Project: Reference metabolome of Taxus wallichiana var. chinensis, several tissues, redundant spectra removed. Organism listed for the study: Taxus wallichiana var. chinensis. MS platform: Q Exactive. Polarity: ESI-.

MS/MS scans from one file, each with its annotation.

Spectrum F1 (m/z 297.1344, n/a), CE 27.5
139.0765; 1000 = C8H11O2- (C7H10O4 lost) | 253.1445; 960 = C14H21O4- (CO2 lost) |
297.1345; 678 = precursor | 137.0608; 525 = C8H9O2- (C7H12O4 lost) |
187.1126; 316 = C13H15O- (C2H6O5 lost) | 235.1329; 180 |
121.0658; 153 = C8H9O- (C7H12O5 lost) | 95.0501; 151 = C6H7O- |
205.1236; 147 = C13H17O2- (C2H4O4 lost) | 111.0814; 120 = C7H11O- (C8H10O5 lost) |
97.0656; 62 = C6H9O- | 122.0372; 54 |
203.1080; 54 = C13H15O2- (C2H6O4 lost) | 175.1126; 51 = C12H15O- (C3H6O5 lost) |
169.1026; 50 = C13H13- (C2H8O6 lost) | 193.1236; 42 = C12H17O2- (C3H4O4 lost)
Interpretation: Ion C15H21O6-, likely [M-H]- of C15H22O6; structure open.

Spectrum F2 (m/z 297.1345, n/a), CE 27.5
75.0087; 1000 = C2H3O3- | 297.1344; 960 = precursor |
253.1443; 329 = C14H21O4- (CO2 lost) | 207.1390; 130 = C13H19O2- (C2H2O4 lost) |
221.1194; 120 = C13H17O3- (C2H4O3 lost) | 72.9929; 99 = C2HO3- |
209.1548; 57 = C13H21O2- (C2O4 lost)
Interpretation: Ion C15H21O6-, likely [M-H]- of C15H22O6; structure open.

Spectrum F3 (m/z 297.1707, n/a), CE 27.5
223.1340; 1000 = C13H19O3- (C3H6O2 lost) | 195.1387; 155 = C12H19O2- (C4H6O3 lost) |
205.1237; 128 = C13H17O2- (C3H8O3 lost) | 179.1438; 70 = C12H19O- (C4H6O4 lost) |
167.1081; 62 = C10H15O2- (C6H10O3 lost) | 191.0356; 53 |
297.1724; 51 = precursor
Interpretation: Composition C16H25O5-; not identified further.

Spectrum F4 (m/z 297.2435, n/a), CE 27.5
297.2437; 1000 = precursor | 253.2538; 843 = C17H33O- (CO2 lost) |
251.2377; 149 = C17H31O- (CH2O2 lost)
Interpretation: Composition C18H33O3-; not identified further.

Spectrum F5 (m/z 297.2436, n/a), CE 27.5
297.2437; 1000 = precursor | 279.2330; 221 = C18H31O2- (H2O lost) |
157.0870; 142 = C8H13O3- (C10H20 lost) | 295.2281; 15 |
169.1238; 13 = C10H17O2- (C8H16O lost)
Interpretation: Composition C18H33O3-; not identified further.

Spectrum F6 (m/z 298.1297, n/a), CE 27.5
139.1129; 1000 = C9H15O- (C5H5NO5 lost) | 254.1402; 435 = C13H20NO4- (CO2 lost) |
180.1394; 318 = C11H18NO- (C3H2O5 lost) | 54.0348; 72 = C3H4N- |
298.1283; 58 = precursor | 162.1298; 51 = C11H16N- (C3H4O6 lost)
Interpretation: Ion formula probably C14H20NO6-.

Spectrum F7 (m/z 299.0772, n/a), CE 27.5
137.0244; 1000 = C7H5O3- (C6H10O5 lost) | 93.0345; 743 = C6H5O-
Interpretation: Ion C13H15O8-, likely [M-H]- of C13H16O8; structure open.
Chance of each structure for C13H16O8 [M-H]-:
- Benzoic acid + 1O, O-Hex, O=C(O)c1ccc(OC2OC(CO)C(O)C(O)C2O)cc1: 15%
- other: 85%

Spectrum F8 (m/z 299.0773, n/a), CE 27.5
137.0245; 1000 = C7H5O3- (C6H10O5 lost) | 93.0346; 761 = C6H5O-
Interpretation: Ion C13H15O8-, likely [M-H]- of C13H16O8; structure open.
Chance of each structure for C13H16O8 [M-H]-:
- Benzoic acid + 1O, O-Hex, O=C(O)c1ccc(OC2OC(CO)C(O)C(O)C2O)cc1: 15%
- other: 85%

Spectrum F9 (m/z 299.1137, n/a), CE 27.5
59.0139; 1000 = C2H3O2- | 89.0244; 489 = C3H5O3- |
71.0138; 339 = C3H3O2- | 101.0244; 244 = C4H5O3- (C10H14O4 lost) |
119.0349; 187 = C4H7O4- (C10H12O3 lost) | 299.1139; 172 = precursor |
113.0247; 139 = C5H5O3- (C9H14O4 lost) | 119.0500; 84 = C8H7O- (C6H12O6 lost)
Interpretation: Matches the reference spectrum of Salidroside. Formula C14H20O7, ion [M-H]-, structure OCC1OC(OCCc2ccc(O)cc2)C(O)C(O)C1O. Isomers are not excluded.

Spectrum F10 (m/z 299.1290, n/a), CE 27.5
185.0973; 1000 = C13H13O- (C5H6O3 lost) | 255.1391; 383 = C17H19O2- (CO2 lost) |
299.1295; 368 = precursor | 170.0739; 183 = C12H10O-• |
240.1161; 119 = C16H16O2-• | 125.0971; 56 = C8H13O- (C10H6O3 lost) |
185.0610; 55 = C12H9O2- (C6H10O2 lost) | 186.0686; 55
Interpretation: Ion C18H19O4-, likely [M-H]- of C18H20O4; structure open.
Chance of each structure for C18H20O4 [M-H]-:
- 2-(6-methoxynaphthalen-2-yl)propanoyl butanoate, CCCC(=O)OC(=O)C(C)c1ccc2cc(OC)ccc2c1: 10%
- COc1ccc2cc(C(C)C(=O)OCC=CCO)ccc2c1: 6%
- other: 84%

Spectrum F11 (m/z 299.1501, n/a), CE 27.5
299.1503; 1000 = precursor | 139.1131; 127 = C9H15O- (C6H8O5 lost) |
71.0503; 105 = C4H7O- | 255.1606; 78 = C14H23O4- (CO2 lost) |
167.1077; 68 = C10H15O2- (C5H8O4 lost) | 153.1283; 58 = C10H17O- (C5H6O5 lost) |
237.1499; 58 = C14H21O3- (CH2O3 lost) | 57.0345; 57 = C3H5O- |
253.1446; 41 = C14H21O4- (CH2O2 lost) | 137.0976; 36 = C9H13O- (C6H10O5 lost) |
281.1397; 36 = C15H21O5- (H2O lost) | 197.1189; 30 = C11H17O3- (C4H6O3 lost) |
123.0819; 27 = C8H11O- (C7H12O5 lost) | 179.1068; 23 |
195.1039; 11 | 71.0138; 9 = C3H3O2- |
151.1127; 9 = C10H15O- (C5H8O5 lost) | 268.2850; 9
Interpretation: Composition C15H23O6-; not identified further.

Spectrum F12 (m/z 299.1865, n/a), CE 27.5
299.1864; 1000 = precursor | 125.0972; 717 = C8H13O- (C8H14O4 lost) |
111.0815; 302 = C7H11O- (C9H16O4 lost) | 237.1858; 229 = C15H25O2- (CH2O3 lost) |
281.1762; 199 = C16H25O4- (H2O lost) | 97.0660; 83 = C6H9O- |
185.0971; 38 = C13H13O- (C3H14O4 lost) | 123.0814; 30 = C8H11O- (C8H16O4 lost)
Interpretation: Ion C16H27O5-, likely [M-H]- of C16H28O5; structure open.
Chance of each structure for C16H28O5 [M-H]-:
- O=C(O)CCCCCCCC(=O)CCCCCCC(=O)O (in silico): 13%
- other: 87%

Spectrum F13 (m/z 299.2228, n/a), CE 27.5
237.2224; 1000 = C16H29O- (CH2O3 lost) | 299.2231; 800 = precursor |
281.2124; 374 = C17H29O3- (H2O lost)
Interpretation: Ion C17H31O4-, likely [M-H]- of C17H32O4; structure open.
Chance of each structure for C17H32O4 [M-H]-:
- Heptadecanedioic acid, O=C(O)CCCCCCCCCCCCCCCC(=O)O: 48%
- other: 52%

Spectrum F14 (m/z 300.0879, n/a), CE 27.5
300.0879; 1000 = precursor | 72.9931; 712 = C2HO3- |
226.0873; 246 = C14H12NO2- (C2H2O3 lost) | 137.0245; 237 = C7H5O3- (C9H9NO2 lost) |
254.0823; 195 = C15H12NO3- (CH2O2 lost) | 136.0406; 187 = C7H6NO2- (C9H8O3 lost) |
121.0296; 165 = C7H5O2- (C9H9NO3 lost) | 93.0346; 104 |
119.0504; 101 = C8H7O- (C8H7NO4 lost) | 282.0764; 48 |
208.0770; 46
Interpretation: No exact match. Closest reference: N-Benzoyl-(2R,3S)-3-phenylisoserine, O=C(NC(c1ccccc1)C(O)C(=O)O)c1ccccc1 ([M-H]- 284.0928), shifted by +15.9949 (+O). 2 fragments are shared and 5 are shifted. Formula C16H15NO5, [M-H]-. Probably an extra oxygen (hydroxylated or oxidized form); the site is not known. The scaffold is a hypothesis.

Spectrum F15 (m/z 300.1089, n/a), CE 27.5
138.0561; 1000 = C7H8NO2- (C6H10O5 lost) | 300.1090; 91 = precursor |
123.0325; 41
Interpretation: Ion C13H18NO7-, likely [M-H]- of C13H19NO7; structure open.
Chance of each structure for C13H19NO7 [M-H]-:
- CCC1=C(C)C(=O)N(C2OC(CO)C(O)C(O)C2O)C1=O: 33%
- other: 67%

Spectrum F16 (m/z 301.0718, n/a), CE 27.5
301.0717; 1000 = precursor | 229.0506; 715 = C13H9O4- (C3H4O2 lost) |
241.0509; 321 = C14H9O4- (C2H4O2 lost) | 151.0037; 274 |
185.0610; 197 = C12H9O2- (C4H4O4 lost) | 255.0661; 147 = C15H11O4- (CH2O2 lost) |
145.0295; 120 = C9H5O2- (C7H8O4 lost) | 283.0612; 101 = C16H11O5- (H2O lost) |
163.0034; 82 | 143.0504; 67 = C10H7O- (C6H6O5 lost) |
155.0353; 56 = C7H7O4- (C9H6O2 lost) | 199.0768; 56 = C13H11O2- (C3H2O4 lost) |
107.0139; 55 | 119.0501; 54 = C8H7O- (C8H6O5 lost) |
161.0605; 50 = C10H9O2- (C6H4O4 lost) | 97.0295; 47 = C5H5O2- |
137.0242; 44 = C7H5O3- (C9H8O3 lost) | 121.0296; 42 = C7H5O2- (C9H8O4 lost)
Interpretation: Composition C16H13O6-; not identified further.

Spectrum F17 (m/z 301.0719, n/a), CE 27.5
301.0717; 1000 = precursor | 286.0483; 676 = C15H10O6-• |
285.0406; 452 = C15H9O6- (CH4 lost) | 151.0038; 298 |
269.0452; 207 = C15H9O5- (CH4O lost) | 257.0457; 152 = C14H9O5- (C2H4O lost) |
271.0253; 122 | 268.0380; 114 = C15H8O5-• |
243.0303; 92 = C13H7O5- (C3H6O lost) | 178.9986; 89 |
206.0589; 89 = C11H10O4-• | 240.0419; 66 |
121.0293; 65 = C7H5O2- (C9H8O4 lost) | 239.0347; 49 |
107.0136; 47 | 221.0827; 46
Interpretation: Composition C16H13O6-; not identified further.

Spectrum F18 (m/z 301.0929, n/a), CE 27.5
139.0401; 1000 = C7H7O3- (C6H10O5 lost) | 124.0165; 327 = C6H4O3-•
Interpretation: Ion C13H17O8-, likely [M-H]- of C13H18O8; structure open.

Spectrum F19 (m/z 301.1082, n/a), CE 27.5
255.0664; 1000 = C15H11O4- (C2H6O lost) | 270.0897; 484 = C16H14O4-• |
301.1080; 232 = precursor | 240.0430; 227 = C14H8O4-• |
271.0975; 210 = C16H15O4- (CH2O lost) | 253.0508; 193 = C15H9O4- (C2H8O lost) |
225.0555; 142 = C14H9O3- (C3H8O2 lost) | 241.0511; 141 = C14H9O4- (C3H8O lost) |
256.0738; 87 | 271.0616; 87 = C15H11O5- (C2H6 lost) |
268.0744; 79 | 240.0793; 72 |
150.0320; 66 | 286.0854; 53 |
165.0553; 48 = C9H9O3- (C8H8O2 lost) | 149.0246; 41 = C8H5O3- (C9H12O2 lost)
Interpretation: Ion C17H17O5-, likely [M-H]- of C17H18O5; structure open.

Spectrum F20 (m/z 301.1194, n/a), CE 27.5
301.1194; 1000 = precursor | 257.1294; 996 = C15H17N2O2- (CO2 lost) |
133.0534; 891 = C8H7NO-• | 132.0455; 510 = C8H6NO- (C8H11NO3 lost) |
124.0768; 279 = C7H10NO- (C9H7NO3 lost) | 165.0430; 174 = C8H7NO3-• |
215.1192; 141 = C13H15N2O- (C3H2O3 lost) | 155.1078; 139 |
137.0972; 135 = C9H13O- (C7H4N2O3 lost) | 199.0980; 127 |
214.1240; 95 = C14H16NO- (C2HNO3 lost) | 134.0611; 80 = C8H8NO- (C8H9NO3 lost) |
241.1019; 72 | 229.0982; 65 = C13H13N2O2- (C3H4O2 lost) |
283.1096; 64 = C16H15N2O3- (H2O lost) | 151.0040; 63
Interpretation: Ion C16H17N2O4-, likely [M-H]- of C16H18N2O4; structure open.
Chance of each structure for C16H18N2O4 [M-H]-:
- C=CC1=C(C)C(=CC2=C(C)C(CCC(=O)O)C(=O)N2)NC1=O: 41%
- C=CC1=C(C)C(=O)NC1=CC1=C(C)C(CCC(=O)O)C(=O)N1: 26%
- other: 33%

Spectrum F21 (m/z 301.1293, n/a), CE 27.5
155.1078; 1000 = C9H15O2- (C5H6O5 lost) | 151.0037; 627 |
137.0973; 542 = C9H13O- (C5H8O6 lost) | 199.0978; 532 = C10H15O4- (C4H6O3 lost) |
241.1081; 389 = C12H17O5- (C2H4O2 lost) | 283.0612; 297 |
240.0428; 235 | 178.9986; 200 |
241.0511; 198 | 227.1080; 197 |
59.0139; 166 = C2H3O2- | 268.0375; 157 |
121.0293; 132 = C7H5O2- (C7H16O5 lost) | 107.0138; 111 |
181.0873; 108 = C10H13O3- (C4H8O4 lost) | 87.0452; 101 = C4H7O2- |
169.1231; 82 = C10H17O2- (C4H4O5 lost) | 257.0811; 68
Interpretation: Composition C14H21O7-; not identified further.

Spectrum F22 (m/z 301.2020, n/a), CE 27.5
301.2021; 1000 = precursor | 171.1028; 200 = C9H15O3- (C7H14O2 lost) |
151.0038; 73 | 99.0817; 58 = C6H11O- |
283.1921; 55 = C16H27O4- (H2O lost) | 299.1874; 45 |
127.1129; 30 = C8H15O- (C8H14O4 lost) | 178.9982; 28 |
125.0972; 26 = C8H13O- (C8H16O4 lost) | 129.0921; 24 = C7H13O2- (C9H16O3 lost) |
121.0296; 23 = C7H5O2- (C9H24O3 lost) | 139.0400; 9 = C7H7O3- (C9H22O2 lost) |
143.1076; 9 = C8H15O2- (C8H14O3 lost) | 155.1079; 9 = C9H15O2- (C7H14O3 lost) |
107.0136; 8
Interpretation: Ion C16H29O5-, likely [M-H]- of C16H30O5; structure open.

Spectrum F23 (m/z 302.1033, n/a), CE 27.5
98.0611; 1000 = C5H8NO- | 302.1033; 609 = precursor |
71.0138; 238 = C3H3O2- | 87.0086; 111 = C3H3O3- |
131.0498; 78 = C9H7O- (C7H9NO4 lost) | 115.0036; 65 = C4H3O4- (C12H13NO lost) |
59.0137; 56 = C2H3O2-
Interpretation: Ion formula probably C16H16NO5-.

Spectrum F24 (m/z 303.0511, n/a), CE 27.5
151.0400; 1000 = C8H7O3- (C7H4O4 lost) | 151.0037; 699 |
303.0512; 280 = precursor | 107.0139; 148 |
123.0451; 127 = C7H7O2- (C8H4O5 lost) | 179.0347; 100 = C9H7O4- (C6H4O3 lost) |
125.0245; 93 = C6H5O3- (C9H6O4 lost) | 109.0295; 80 = C6H5O2- (C9H6O5 lost) |
164.0117; 78 | 65.0033; 50 = C4HO- |
139.0402; 49 = C7H7O3- (C8H4O4 lost)
Interpretation: Composition C15H11O7-; not identified further.

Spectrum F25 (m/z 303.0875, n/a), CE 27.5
303.0874; 1000 = precursor | 123.0452; 969 = C7H7O2- (C9H8O4 lost) |
179.0349; 861 = C9H7O4- (C7H8O2 lost) | 164.0116; 585 |
109.0295; 473 = C6H5O2- (C10H10O4 lost) | 151.0400; 386 = C8H7O3- (C8H8O3 lost) |
139.0401; 318 = C7H7O3- (C9H8O3 lost) | 163.0402; 143 = C9H7O3- (C7H8O3 lost) |
178.0275; 123 = C9H6O4-• | 150.0320; 84 |
145.0297; 63 = C9H5O2- (C7H10O4 lost) | 193.0505; 55 = C10H9O4- (C6H6O2 lost) |
124.0164; 54
Interpretation: Composition C16H15O6-; not identified further.

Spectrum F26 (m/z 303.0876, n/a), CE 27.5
137.0245; 1000 = C7H5O3- (C9H10O3 lost) | 125.0244; 906 = C6H5O3- (C10H10O3 lost) |
303.0874; 570 = precursor | 285.0406; 543 |
150.0322; 221 = C8H6O3-• | 175.0399; 143 = C10H7O3- (C6H8O3 lost) |
177.0197; 138 = C9H5O4- (C7H10O2 lost) | 122.0373; 135 = C7H6O2-• |
151.0404; 135 = C8H7O3- (C8H8O3 lost) | 165.0556; 118 = C9H9O3- (C7H6O3 lost) |
217.0504; 103 = C12H9O4- (C4H6O2 lost) | 83.0139; 102 = C4H3O2- |
220.0740; 97 | 109.0295; 95 = C6H5O2- (C10H10O4 lost) |
199.0405; 86 = C12H7O3- (C4H8O3 lost) | 57.0346; 83 = C3H5O- |
97.0295; 75 = C5H5O2- | 244.0746; 75
Interpretation: Ion C16H15O6-, likely [M-H]- of C16H16O6; structure open.
Chance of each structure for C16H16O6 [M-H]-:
- Symplocosidin, COc1cc(C2Oc3cc(O)cc(O)c3CC2O)ccc1O: 8%
- 4'-O-Methylcatechin, COc1ccc(C2Oc3cc(O)cc(O)c3CC2O)cc1O: 7%
- other: 85%

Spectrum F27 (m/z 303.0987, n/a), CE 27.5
98.0248; 1000 = C4H4NO2- | 227.0827; 665 = C13H11N2O2- (C2H4O3 lost) |
116.0506; 131 = C8H6N- (C7H9NO5 lost) | 110.0248; 105 = C5H4NO2- (C10H11NO3 lost) |
130.0511; 88 = C5H8NO3- (C10H7NO2 lost) | 185.1181; 85 |
211.1337; 56 | 125.0243; 55 = C6H5O3- (C9H10N2O2 lost) |
97.0168; 42
Interpretation: Ion C15H15N2O5-, likely [M-H]- of C15H16N2O5; structure open.
Chance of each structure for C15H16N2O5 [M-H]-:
- COC(=O)C(Cc1c[nH]c2ccccc12)NC(=O)CC(=O)O (in silico): 13%
- other: 87%

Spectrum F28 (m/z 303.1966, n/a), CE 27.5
303.1968; 1000 = precursor | 285.1863; 193 = C19H25O2- (H2O lost) |
97.0657; 164 = C6H9O- | 125.0972; 114 = C8H13O- (C11H14O2 lost) |
275.2019; 89 = C18H27O2- (CO lost) | 123.0815; 73 = C8H11O- (C11H16O2 lost) |
99.0817; 62 = C6H11O- | 259.2062; 61 = C18H27O- (CO2 lost) |
259.1712; 22 = C17H23O2- (C2H4O lost) | 59.0139; 21 = C2H3O2- |
133.1027; 19 = C10H13- (C9H14O3 lost) | 177.1284; 19 = C12H17O- (C7H10O2 lost) |
241.1949; 19 | 125.0236; 16 = C6H5O3- (C13H22 lost) |
211.0750; 16 | 101.0179; 14
Interpretation: Composition C19H27O3-; not identified further.

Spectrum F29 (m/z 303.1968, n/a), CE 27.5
303.1964; 1000 = precursor | 260.1413; 122 = C16H20O3-• |
165.0194; 77 | 259.0256; 76 |
285.0028; 52 | 259.2068; 48 = C18H27O- (CO2 lost) |
83.0502; 27 = C5H7O- | 97.0658; 15 = C6H9O- |
163.0761; 12 = C10H11O2- (C9H16O lost) | 257.1904; 12 = C18H25O- (CH2O2 lost) |
123.0454; 10 = C7H7O2- (C12H20O lost) | 277.2187; 9 |
288.0263; 9 | 245.1177; 8 = C15H17O3- (C4H10 lost) |
52.0812; 7 | 179.0344; 7
Interpretation: Composition C19H27O3-; not identified further.
